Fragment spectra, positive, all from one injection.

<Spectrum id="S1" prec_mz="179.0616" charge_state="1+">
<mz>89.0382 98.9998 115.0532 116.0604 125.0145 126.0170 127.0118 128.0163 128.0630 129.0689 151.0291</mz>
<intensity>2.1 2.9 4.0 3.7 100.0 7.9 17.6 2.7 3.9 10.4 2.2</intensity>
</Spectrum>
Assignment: The ion is C11H12Cl+. May be an in-source fragment. RT 2.7 min.
Peaks: 115.0532 = C9H7+; 125.0145 = C7H6Cl+; 129.0689 = C10H9+

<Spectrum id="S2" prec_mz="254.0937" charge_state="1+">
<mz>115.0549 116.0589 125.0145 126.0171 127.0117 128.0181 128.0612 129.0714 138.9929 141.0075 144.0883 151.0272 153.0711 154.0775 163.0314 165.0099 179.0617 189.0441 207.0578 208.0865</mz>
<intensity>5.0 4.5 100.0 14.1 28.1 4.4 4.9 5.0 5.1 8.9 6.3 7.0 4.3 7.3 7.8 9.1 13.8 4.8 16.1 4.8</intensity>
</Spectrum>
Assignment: The ion is C13H17ClNO2+. RT 3.8 min.
Peaks: 115.0549 = C9H7+; 125.0145 = C7H6Cl+; 138.9929 = C7H4ClO+; 163.0314 = C10H8Cl+; 165.0099 = C9H6ClO+; 179.0617 = C11H12Cl+; 207.0578 = C12H12ClO+; 208.0865 = C12H15ClN+

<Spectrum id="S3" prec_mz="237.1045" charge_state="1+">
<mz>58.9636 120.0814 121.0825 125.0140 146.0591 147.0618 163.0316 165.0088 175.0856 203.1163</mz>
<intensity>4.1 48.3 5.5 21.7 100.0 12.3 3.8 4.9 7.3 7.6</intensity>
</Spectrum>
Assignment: Likely formula C12H16N2OS ([M+H]+, ion C12H17N2OS+). RT 3.5 min.
Peaks: 120.0814 = C8H10N+; 146.0591 = C9H8NO+; 175.0856 = C10H11N2O+; 203.1163 = C12H15N2O+

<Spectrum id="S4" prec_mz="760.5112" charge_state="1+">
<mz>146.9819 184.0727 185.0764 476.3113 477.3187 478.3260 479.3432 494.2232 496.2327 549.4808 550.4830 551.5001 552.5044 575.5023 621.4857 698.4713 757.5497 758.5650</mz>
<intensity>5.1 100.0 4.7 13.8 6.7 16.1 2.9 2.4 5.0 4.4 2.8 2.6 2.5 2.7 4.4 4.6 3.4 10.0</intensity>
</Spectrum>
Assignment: Likely formula C40H74NO10P ([M+H]+, ion C40H75NO10P+). Class: Glycerophospholipids. RT 9.5 min.
Peaks: 184.0727 = C5H15NO4P+; 476.3113 = C24H47NO6P+; 477.3187 = C28H45O6+; 478.3260 = C24H49NO6P+; 496.2327 = C21H39NO10P+; 621.4857 = C34H70O7P+; 698.4713 = C38H69NO8P+

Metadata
Organism: Mus musculus
Mass spectrometer: maXis
Study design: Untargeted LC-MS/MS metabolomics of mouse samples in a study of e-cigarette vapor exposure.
This injection: extract: methanol; method: C18 reversed-phase UHPLC, positive mode, maXis Impact
Project: SEED - - E-cig
